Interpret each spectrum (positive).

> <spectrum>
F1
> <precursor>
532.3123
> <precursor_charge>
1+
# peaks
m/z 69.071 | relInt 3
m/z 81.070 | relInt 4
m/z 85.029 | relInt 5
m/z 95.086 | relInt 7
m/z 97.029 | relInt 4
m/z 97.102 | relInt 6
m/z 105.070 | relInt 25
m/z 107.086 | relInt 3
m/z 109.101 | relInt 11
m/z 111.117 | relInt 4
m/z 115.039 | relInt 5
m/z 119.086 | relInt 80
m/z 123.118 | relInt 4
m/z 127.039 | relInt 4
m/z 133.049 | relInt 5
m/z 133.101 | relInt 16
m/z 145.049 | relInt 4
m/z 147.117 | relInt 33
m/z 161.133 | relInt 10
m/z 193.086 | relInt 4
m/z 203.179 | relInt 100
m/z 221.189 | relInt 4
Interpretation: Ion C26H46NO10+, likely [M+NH4]+ of C26H42O10; structure open. Eluted at 381 s.
Peak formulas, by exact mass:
- 203.179: C15H23+
- 161.133: C12H17+
- 147.117: C11H15+
- 145.049: C6H9O4+
- 133.101: C10H13+
- 133.049: C5H9O4+
- 119.086: C9H11+
- 115.039: C5H7O3+
- 109.101: C8H13+
- 105.070: C8H9+
- 97.102: C7H13+
- 95.086: C7H11+
- 85.029: C4H5O2+

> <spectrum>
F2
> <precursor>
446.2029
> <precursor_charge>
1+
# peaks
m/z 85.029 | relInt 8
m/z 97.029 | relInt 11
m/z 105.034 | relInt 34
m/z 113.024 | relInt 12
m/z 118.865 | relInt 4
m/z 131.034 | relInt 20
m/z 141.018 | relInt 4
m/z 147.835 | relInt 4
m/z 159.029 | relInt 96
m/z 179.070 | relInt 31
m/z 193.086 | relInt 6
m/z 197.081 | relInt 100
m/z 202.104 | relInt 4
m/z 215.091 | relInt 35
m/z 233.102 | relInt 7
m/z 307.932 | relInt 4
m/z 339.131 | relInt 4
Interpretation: Ion C20H32NO10+, likely [M+NH4]+ of C20H28O10; structure open. Eluted at 361 s.
Ranked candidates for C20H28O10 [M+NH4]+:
- CCCCOC(=O)C1OC(OCC(O)COC(=O)c2ccccc2)C(O)C(O)C1O (in silico), p=13%
- other, p=87%
Peak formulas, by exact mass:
- 339.131: C13H23O10+
- 233.102: C10H17O6+
- 215.091: C10H15O5+
- 197.081: C10H13O4+
- 193.086: C11H13O3+
- 179.070: C10H11O3+
- 159.029: C6H7O5+
- 141.018: C6H5O4+
- 131.034: C5H7O4+
- 113.024: C5H5O3+
- 105.034: C7H5O+
- 97.029: C5H5O2+
- 85.029: C4H5O2+

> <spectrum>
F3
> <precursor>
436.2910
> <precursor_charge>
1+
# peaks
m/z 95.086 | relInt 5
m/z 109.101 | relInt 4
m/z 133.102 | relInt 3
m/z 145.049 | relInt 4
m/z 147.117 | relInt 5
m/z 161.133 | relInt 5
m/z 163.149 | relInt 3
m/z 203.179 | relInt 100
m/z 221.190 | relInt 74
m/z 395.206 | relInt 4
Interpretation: Ion C21H42NO8+, likely [M+NH4]+ of C21H38O8; structure open. Eluted at 299 s.
Peak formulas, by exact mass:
- 221.190: C15H25O+
- 203.179: C15H23+
- 161.133: C12H17+
- 147.117: C11H15+
- 145.049: C6H9O4+
- 95.086: C7H11+

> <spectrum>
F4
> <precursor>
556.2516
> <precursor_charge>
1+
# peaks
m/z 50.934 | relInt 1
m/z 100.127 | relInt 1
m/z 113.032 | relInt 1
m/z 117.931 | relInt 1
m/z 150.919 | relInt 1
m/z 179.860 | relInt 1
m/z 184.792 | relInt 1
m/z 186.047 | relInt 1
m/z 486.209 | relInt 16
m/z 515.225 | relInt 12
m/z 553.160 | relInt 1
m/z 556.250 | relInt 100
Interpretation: Composition C28H39NNaO9+; not identified further. This ion alone may not settle the call. Eluted at 286 s.
Peak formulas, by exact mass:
- 556.250: C28H39NNaO9+ precursor
- 515.225: C26H36NaO9+ loss of C2H3N
- 486.209: C24H33NNaO8+ loss of C4H6O

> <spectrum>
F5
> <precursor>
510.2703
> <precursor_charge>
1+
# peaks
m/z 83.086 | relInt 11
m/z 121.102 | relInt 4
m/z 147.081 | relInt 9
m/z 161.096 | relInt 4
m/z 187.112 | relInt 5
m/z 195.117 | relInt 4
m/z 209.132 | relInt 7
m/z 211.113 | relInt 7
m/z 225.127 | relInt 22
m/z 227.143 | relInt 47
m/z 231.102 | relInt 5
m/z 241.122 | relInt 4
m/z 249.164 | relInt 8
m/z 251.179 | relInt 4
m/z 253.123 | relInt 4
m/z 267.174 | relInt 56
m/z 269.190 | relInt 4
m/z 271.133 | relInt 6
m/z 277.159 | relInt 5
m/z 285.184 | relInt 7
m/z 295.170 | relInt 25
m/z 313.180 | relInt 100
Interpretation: Ion C26H40NO9+, likely [M+NH4]+ of C26H36O9; structure open. Eluted at 316 s.
Peak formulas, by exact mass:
- 313.180: C20H25O3+
- 277.159: C20H21O+
- 271.133: C17H19O3+
- 269.190: C19H25O+
- 267.174: C19H23O+
- 253.123: C17H17O2+
- 249.164: C19H21+
- 231.102: C14H15O3+
- 227.143: C16H19O+
- 225.127: C16H17O+
- 211.113: C15H15O+
- 209.132: C16H17+
- 195.117: C15H15+
- 187.112: C13H15O+
- 161.096: C11H13O+
- 147.081: C10H11O+
- 121.102: C9H13+
- 83.086: C6H11+

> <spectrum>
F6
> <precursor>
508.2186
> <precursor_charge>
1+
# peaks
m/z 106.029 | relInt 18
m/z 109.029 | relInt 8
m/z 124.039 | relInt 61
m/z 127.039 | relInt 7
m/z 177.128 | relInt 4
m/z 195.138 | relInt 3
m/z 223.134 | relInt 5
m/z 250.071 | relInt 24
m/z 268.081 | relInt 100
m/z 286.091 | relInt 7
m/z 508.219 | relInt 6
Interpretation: Composition C25H34NO10+; not identified further. Eluted at 309 s.
Peak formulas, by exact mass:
- 508.219: C25H34NO10+ precursor
- 268.081: C12H14NO6+
- 250.071: C12H12NO5+
- 223.134: C13H19O3+
- 177.128: C12H17O+
- 124.039: C6H6NO2+
- 109.029: C6H5O2+
- 106.029: C6H4NO+

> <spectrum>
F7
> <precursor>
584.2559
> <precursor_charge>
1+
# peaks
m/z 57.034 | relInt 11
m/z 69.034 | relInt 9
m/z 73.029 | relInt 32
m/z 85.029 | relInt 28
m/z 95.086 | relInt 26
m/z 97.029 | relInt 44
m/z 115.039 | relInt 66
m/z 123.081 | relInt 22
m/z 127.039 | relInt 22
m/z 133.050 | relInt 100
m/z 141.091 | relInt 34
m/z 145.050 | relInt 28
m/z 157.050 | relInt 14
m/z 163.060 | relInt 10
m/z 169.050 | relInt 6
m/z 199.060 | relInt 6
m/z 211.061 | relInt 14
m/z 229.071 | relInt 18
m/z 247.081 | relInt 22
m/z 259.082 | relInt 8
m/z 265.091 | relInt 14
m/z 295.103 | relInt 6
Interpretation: Ion C24H42NO15+, likely [M+NH4]+ of C24H38O15; structure open. Eluted at 289 s.
Peak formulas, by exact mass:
- 295.103: C11H19O9+
- 259.082: C11H15O7+
- 247.081: C10H15O7+
- 229.071: C10H13O6+
- 211.061: C10H11O5+
- 199.060: C9H11O5+
- 169.050: C8H9O4+
- 163.060: C6H11O5+
- 157.050: C7H9O4+
- 145.050: C6H9O4+
- 141.091: C8H13O2+
- 133.050: C5H9O4+
- 123.081: C8H11O+
- 115.039: C5H7O3+
- 97.029: C5H5O2+
- 95.086: C7H11+
- 85.029: C4H5O2+
- 73.029: C3H5O2+
- 69.034: C4H5O+
- 57.034: C3H5O+

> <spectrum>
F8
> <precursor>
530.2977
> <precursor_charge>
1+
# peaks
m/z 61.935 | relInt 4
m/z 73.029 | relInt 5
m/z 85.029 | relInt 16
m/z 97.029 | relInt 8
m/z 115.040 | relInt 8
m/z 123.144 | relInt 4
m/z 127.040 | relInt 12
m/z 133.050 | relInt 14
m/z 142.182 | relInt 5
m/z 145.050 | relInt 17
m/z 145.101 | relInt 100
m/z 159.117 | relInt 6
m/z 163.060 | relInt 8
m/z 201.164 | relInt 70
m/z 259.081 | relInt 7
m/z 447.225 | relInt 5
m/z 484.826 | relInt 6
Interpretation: Ion C26H44NO10+, likely [M+NH4]+ of C26H40O10; structure open. Eluted at 356 s.
Peak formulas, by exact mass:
- 447.225: C21H35O10+ loss of C5H9N
- 259.081: C11H15O7+
- 201.164: C15H21+
- 163.060: C6H11O5+
- 159.117: C12H15+
- 145.101: C11H13+
- 145.050: C6H9O4+
- 133.050: C5H9O4+
- 115.040: C5H7O3+
- 97.029: C5H5O2+
- 85.029: C4H5O2+
- 73.029: C3H5O2+

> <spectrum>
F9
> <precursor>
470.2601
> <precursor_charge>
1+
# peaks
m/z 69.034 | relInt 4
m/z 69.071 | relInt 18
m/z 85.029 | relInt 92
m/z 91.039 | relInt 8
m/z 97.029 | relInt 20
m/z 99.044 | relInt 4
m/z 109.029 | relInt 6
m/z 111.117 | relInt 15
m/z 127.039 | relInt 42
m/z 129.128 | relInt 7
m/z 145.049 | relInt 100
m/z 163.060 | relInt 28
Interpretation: Ion C20H40NO11+, likely [M+NH4]+ of C20H36O11; structure open. Eluted at 303 s.
Peak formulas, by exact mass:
- 163.060: C6H11O5+
- 145.049: C6H9O4+
- 129.128: C8H17O+
- 111.117: C8H15+
- 109.029: C6H5O2+
- 97.029: C5H5O2+
- 91.039: C3H7O3+
- 85.029: C4H5O2+
- 69.071: C5H9+

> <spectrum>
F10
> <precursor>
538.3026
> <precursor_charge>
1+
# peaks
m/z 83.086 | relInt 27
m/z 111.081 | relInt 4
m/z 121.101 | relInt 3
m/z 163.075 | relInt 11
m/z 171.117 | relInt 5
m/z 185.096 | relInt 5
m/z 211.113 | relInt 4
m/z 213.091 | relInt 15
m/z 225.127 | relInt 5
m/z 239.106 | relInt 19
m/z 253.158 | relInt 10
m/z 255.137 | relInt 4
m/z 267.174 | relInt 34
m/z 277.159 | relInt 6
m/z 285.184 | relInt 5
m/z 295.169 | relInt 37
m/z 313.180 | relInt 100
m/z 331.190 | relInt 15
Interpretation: Ion C28H44NO9+, likely [M+NH4]+ of C28H40O9; structure open. Eluted at 324 s.
Peak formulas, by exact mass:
- 331.190: C20H27O4+
- 313.180: C20H25O3+
- 295.169: C20H23O2+
- 285.184: C19H25O2+
- 277.159: C20H21O+
- 267.174: C19H23O+
- 253.158: C18H21O+
- 239.106: C16H15O2+
- 225.127: C16H17O+
- 213.091: C14H13O2+
- 185.096: C13H13O+
- 171.117: C13H15+
- 163.075: C10H11O2+
- 83.086: C6H11+

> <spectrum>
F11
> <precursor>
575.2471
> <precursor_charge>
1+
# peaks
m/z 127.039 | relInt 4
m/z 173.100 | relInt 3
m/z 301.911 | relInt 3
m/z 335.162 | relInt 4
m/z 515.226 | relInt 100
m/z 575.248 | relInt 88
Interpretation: Composition C28H40NaO11+; not identified further. Eluted at 294 s.
Peak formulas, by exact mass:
- 575.248: C28H40NaO11+ precursor
- 515.226: C26H36NaO9+ loss of C2H4O2

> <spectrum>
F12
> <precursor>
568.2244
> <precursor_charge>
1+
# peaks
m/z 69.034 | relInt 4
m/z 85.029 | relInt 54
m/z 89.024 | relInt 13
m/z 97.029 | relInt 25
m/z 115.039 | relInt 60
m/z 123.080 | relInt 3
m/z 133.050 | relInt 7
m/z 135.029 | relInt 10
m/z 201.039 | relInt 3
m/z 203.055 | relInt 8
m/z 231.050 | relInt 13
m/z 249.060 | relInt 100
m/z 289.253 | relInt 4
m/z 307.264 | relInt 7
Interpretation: Ion C23H38NO15+, likely [M+NH4]+ of C23H34O15; structure open. Eluted at 306 s.
Peak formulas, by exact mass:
- 249.060: C9H13O8+
- 231.050: C9H11O7+
- 203.055: C8H11O6+
- 135.029: C4H7O5+
- 133.050: C5H9O4+
- 115.039: C5H7O3+
- 97.029: C5H5O2+
- 89.024: C3H5O3+
- 85.029: C4H5O2+

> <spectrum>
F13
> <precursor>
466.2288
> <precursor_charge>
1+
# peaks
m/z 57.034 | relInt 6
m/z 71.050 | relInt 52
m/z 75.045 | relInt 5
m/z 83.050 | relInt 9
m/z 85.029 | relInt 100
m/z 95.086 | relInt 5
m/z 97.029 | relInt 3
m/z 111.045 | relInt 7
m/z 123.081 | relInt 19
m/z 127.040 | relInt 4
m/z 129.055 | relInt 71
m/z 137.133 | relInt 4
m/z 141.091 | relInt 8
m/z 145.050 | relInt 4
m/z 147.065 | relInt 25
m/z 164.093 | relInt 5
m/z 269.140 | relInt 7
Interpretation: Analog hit: 2-Phenylethyl D-rutinoside | CC1OC(OCC2OC(OCCc3ccccc3)C(O)C(O)C2O)C(O)C(O)C1O | [M+NH4]+ | delta +18.0106 | +H2O. 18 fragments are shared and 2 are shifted. Ion formula C20H36NO11+. The formula is firmer than the structure. Eluted at 304 s.
Peak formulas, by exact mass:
- 269.140: C14H21O5+
- 164.093: C6H14NO4+
- 147.065: C6H11O4+
- 145.050: C6H9O4+
- 129.055: C6H9O3+
- 123.081: C8H11O+
- 111.045: C6H7O2+
- 97.029: C5H5O2+
- 85.029: C4H5O2+
- 83.050: C5H7O+
- 75.045: C3H7O2+
- 71.050: C4H7O+
- 57.034: C3H5O+

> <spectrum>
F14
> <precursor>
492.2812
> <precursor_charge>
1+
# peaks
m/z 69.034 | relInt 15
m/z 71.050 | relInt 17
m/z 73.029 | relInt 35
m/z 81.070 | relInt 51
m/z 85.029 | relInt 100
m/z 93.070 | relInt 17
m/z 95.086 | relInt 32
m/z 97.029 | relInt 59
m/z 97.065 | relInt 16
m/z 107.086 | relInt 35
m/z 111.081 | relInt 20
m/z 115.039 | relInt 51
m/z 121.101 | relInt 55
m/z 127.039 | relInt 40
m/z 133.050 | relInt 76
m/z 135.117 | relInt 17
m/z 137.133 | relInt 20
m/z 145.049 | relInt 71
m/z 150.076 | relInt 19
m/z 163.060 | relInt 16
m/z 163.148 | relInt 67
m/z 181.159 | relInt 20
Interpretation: Ion C23H42NO10+, likely [M+NH4]+ of C23H38O10; structure open. Eluted at 366 s.
Peak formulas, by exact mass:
- 181.159: C12H21O+
- 163.148: C12H19+
- 163.060: C6H11O5+
- 150.076: C5H12NO4+
- 145.049: C6H9O4+
- 137.133: C10H17+
- 135.117: C10H15+
- 133.050: C5H9O4+
- 121.101: C9H13+
- 115.039: C5H7O3+
- 111.081: C7H11O+
- 107.086: C8H11+
- 97.065: C6H9O+
- 97.029: C5H5O2+
- 95.086: C7H11+
- 93.070: C7H9+
- 85.029: C4H5O2+
- 81.070: C6H9+
- 73.029: C3H5O2+
- 71.050: C4H7O+
- 69.034: C4H5O+

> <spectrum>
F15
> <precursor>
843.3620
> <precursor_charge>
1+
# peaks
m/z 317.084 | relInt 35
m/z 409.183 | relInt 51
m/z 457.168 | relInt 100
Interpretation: Unassigned. Eluted at 302 s.

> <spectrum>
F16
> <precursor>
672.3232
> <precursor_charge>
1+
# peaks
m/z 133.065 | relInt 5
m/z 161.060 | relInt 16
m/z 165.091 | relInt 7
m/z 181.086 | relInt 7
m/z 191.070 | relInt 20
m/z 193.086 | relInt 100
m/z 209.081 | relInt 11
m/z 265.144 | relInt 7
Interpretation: Ion C32H50NO14+, likely [M+NH4]+ of C32H46O14; structure open. Eluted at 381 s.
Peak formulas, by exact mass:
- 265.144: C15H21O4+
- 209.081: C11H13O4+
- 193.086: C11H13O3+
- 191.070: C11H11O3+
- 181.086: C10H13O3+
- 165.091: C10H13O2+
- 161.060: C10H9O2+
- 133.065: C9H9O+

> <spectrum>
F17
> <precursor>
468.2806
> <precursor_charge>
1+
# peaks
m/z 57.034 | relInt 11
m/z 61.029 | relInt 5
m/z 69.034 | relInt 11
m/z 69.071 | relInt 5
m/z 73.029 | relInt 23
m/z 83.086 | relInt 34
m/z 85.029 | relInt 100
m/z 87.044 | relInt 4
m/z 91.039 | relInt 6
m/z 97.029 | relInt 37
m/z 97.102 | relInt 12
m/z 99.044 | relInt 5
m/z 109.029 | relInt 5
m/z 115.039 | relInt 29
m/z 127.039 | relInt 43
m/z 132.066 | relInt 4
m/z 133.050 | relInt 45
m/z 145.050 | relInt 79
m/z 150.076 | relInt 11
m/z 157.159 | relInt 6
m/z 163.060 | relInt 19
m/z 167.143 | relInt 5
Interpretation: Ion C21H42NO10+, likely [M+NH4]+ of C21H38O10; structure open. Eluted at 368 s.
Peak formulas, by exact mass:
- 167.143: C11H19O+
- 163.060: C6H11O5+
- 157.159: C10H21O+
- 150.076: C5H12NO4+
- 145.050: C6H9O4+
- 133.050: C5H9O4+
- 115.039: C5H7O3+
- 109.029: C6H5O2+
- 99.044: C5H7O2+
- 97.102: C7H13+
- 97.029: C5H5O2+
- 91.039: C3H7O3+
- 85.029: C4H5O2+
- 83.086: C6H11+
- 73.029: C3H5O2+
- 69.071: C5H9+
- 69.034: C4H5O+
- 61.029: C2H5O2+
- 57.034: C3H5O+

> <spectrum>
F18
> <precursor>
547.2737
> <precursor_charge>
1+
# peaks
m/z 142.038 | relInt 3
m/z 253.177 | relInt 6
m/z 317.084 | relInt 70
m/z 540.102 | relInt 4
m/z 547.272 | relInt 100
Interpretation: Composition C24H44NaO12+; not identified further. Eluted at 349 s.
Peak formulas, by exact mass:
- 547.272: C24H44NaO12+ precursor
- 317.084: C11H18NaO9+
- 253.177: C13H26NaO3+

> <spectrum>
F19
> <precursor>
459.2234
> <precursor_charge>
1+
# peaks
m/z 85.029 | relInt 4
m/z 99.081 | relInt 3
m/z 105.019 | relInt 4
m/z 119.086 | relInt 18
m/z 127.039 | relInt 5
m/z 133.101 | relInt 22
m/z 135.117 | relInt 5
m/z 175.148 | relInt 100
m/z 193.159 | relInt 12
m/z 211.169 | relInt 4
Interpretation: Composition C22H35O10+; not identified further. Eluted at 292 s.
Peak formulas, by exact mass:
- 211.169: C13H23O2+
- 193.159: C13H21O+
- 175.148: C13H19+
- 135.117: C10H15+
- 133.101: C10H13+
- 119.086: C9H11+

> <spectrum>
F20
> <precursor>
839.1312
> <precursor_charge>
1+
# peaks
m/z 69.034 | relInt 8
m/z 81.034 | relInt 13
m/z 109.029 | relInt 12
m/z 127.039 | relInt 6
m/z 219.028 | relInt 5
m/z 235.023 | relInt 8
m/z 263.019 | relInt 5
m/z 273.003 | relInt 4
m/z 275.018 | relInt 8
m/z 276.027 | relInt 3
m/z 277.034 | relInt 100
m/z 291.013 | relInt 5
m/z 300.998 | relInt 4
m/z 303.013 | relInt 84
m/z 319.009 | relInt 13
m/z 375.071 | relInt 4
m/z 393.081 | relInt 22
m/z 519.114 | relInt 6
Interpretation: Composition C38H31O22+; not identified further. Class: Tannins. Eluted at 311 s.
Peak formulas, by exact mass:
- 519.114: C24H23O13+
- 393.081: C18H17O10+
- 291.013: C13H7O8+
- 277.034: C13H9O7+
- 275.018: C13H7O7+
- 263.019: C12H7O7+
- 235.023: C11H7O6+
- 219.028: C11H7O5+
- 109.029: C6H5O2+
- 81.034: C5H5O+
- 69.034: C4H5O+

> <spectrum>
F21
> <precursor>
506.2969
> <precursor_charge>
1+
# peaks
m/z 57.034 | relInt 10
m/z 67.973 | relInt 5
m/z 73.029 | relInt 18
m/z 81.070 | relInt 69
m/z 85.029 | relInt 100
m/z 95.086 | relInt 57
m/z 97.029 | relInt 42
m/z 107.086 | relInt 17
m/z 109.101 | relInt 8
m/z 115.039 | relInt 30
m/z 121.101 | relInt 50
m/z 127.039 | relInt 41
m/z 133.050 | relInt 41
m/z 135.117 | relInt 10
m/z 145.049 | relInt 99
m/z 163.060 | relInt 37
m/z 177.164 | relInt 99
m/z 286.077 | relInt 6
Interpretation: Ion C24H44NO10+, likely [M+NH4]+ of C24H40O10; structure open. Eluted at 355 s.
Peak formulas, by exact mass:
- 286.077: C8H16NO10+
- 177.164: C13H21+
- 145.049: C6H9O4+
- 135.117: C10H15+
- 133.050: C5H9O4+
- 121.101: C9H13+
- 115.039: C5H7O3+
- 109.101: C8H13+
- 107.086: C8H11+
- 97.029: C5H5O2+
- 95.086: C7H11+
- 85.029: C4H5O2+
- 81.070: C6H9+
- 73.029: C3H5O2+
- 57.034: C3H5O+

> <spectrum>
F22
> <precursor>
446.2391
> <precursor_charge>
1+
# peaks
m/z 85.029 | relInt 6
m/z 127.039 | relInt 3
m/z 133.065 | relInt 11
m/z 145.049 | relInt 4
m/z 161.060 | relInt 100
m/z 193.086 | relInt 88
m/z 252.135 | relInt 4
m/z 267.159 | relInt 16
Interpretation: Ion C21H36NO9+, likely [M+NH4]+ of C21H32O9; structure open. Class: Organooxygen compounds. Eluted at 368 s.
Ranked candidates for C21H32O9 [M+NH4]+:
- CCCCOCC=Cc1cc(OC)c(OC2OC(CO)C(O)C(O)C2O)c(OC)c1, p=48%
- other, p=52%
Peak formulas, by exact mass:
- 267.159: C15H23O4+
- 193.086: C11H13O3+
- 161.060: C10H9O2+
- 145.049: C6H9O4+
- 133.065: C9H9O+
- 85.029: C4H5O2+

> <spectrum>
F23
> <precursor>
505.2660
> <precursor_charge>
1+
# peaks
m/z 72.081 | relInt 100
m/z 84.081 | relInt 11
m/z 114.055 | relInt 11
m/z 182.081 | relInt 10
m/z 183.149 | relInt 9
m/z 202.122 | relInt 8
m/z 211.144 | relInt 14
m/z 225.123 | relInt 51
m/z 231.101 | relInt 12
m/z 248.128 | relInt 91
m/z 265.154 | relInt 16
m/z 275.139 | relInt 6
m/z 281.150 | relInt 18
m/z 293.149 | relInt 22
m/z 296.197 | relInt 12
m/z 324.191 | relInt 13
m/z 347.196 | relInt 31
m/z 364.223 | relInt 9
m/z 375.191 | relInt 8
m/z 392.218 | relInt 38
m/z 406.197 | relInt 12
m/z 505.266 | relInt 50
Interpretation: Ion C25H37N4O7+, likely [M+H]+ of C25H36N4O7; structure open. Eluted at 304 s.
Ranked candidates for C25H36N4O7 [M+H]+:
- CC(=O)NC(C)C(=O)NC1C(=O)NC(C(C)C)C(=O)NC(C(=O)O)Cc2ccc(cc2)OC1C(C)C (in silico), p=15%
- other, p=85%
Peak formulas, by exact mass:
- 505.266: C25H37N4O7+ precursor
- 406.197: C20H28N3O6+ loss of C5H9NO
- 392.218: C20H30N3O5+
- 375.191: C20H27N2O5+
- 364.223: C19H30N3O4+
- 347.196: C19H27N2O4+
- 324.191: C16H26N3O4+
- 296.197: C15H26N3O3+
- 293.149: C15H21N2O4+
- 281.150: C14H21N2O4+
- 275.139: C15H19N2O3+
- 265.154: C14H21N2O3+
- 248.128: C14H18NO3+
- 225.123: C11H17N2O3+
- 211.144: C11H19N2O2+
- 183.149: C10H19N2O+
- 182.081: C9H12NO3+
- 114.055: C5H8NO2+
- 84.081: C5H10N+
- 72.081: C4H10N+

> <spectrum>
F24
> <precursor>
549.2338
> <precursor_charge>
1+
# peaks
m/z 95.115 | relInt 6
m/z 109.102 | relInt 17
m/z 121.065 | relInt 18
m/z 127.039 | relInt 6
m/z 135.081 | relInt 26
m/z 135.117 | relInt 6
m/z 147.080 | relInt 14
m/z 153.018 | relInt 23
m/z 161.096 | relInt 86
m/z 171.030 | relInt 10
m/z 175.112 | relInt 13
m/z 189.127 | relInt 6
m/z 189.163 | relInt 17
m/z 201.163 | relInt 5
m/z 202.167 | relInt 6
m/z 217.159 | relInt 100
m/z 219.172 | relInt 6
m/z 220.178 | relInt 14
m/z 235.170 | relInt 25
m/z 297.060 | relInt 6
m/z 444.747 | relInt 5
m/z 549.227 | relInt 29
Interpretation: Composition C28H37O11+; not identified further. Eluted at 316 s.
Peak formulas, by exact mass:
- 297.060: C13H13O8+
- 235.170: C15H23O2+
- 217.159: C15H21O+
- 201.163: C15H21+
- 189.163: C14H21+
- 175.112: C12H15O+
- 171.030: C7H7O5+
- 161.096: C11H13O+
- 153.018: C7H5O4+
- 147.080: C10H11O+
- 135.117: C10H15+
- 135.081: C9H11O+
- 121.065: C8H9O+
- 109.102: C8H13+

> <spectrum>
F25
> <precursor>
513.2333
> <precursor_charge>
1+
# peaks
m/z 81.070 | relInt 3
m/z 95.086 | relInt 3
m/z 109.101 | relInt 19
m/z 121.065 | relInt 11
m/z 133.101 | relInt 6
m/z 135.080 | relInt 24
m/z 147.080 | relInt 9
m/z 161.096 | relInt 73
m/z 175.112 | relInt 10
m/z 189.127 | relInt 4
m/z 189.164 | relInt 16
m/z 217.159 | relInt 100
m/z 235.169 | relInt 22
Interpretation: Composition C25H37O11+; not identified further. Eluted at 300 s.
Peak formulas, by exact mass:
- 235.169: C15H23O2+
- 217.159: C15H21O+
- 189.164: C14H21+
- 189.127: C13H17O+
- 175.112: C12H15O+
- 161.096: C11H13O+
- 147.080: C10H11O+
- 135.080: C9H11O+
- 133.101: C10H13+
- 121.065: C8H9O+
- 109.101: C8H13+

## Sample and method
Sample origin: Euphorbia tirucalli
Mass spectrometer: Orbitrap Fusion
Material: leaf
Setting: botanical garden, adult live plants
Dataset: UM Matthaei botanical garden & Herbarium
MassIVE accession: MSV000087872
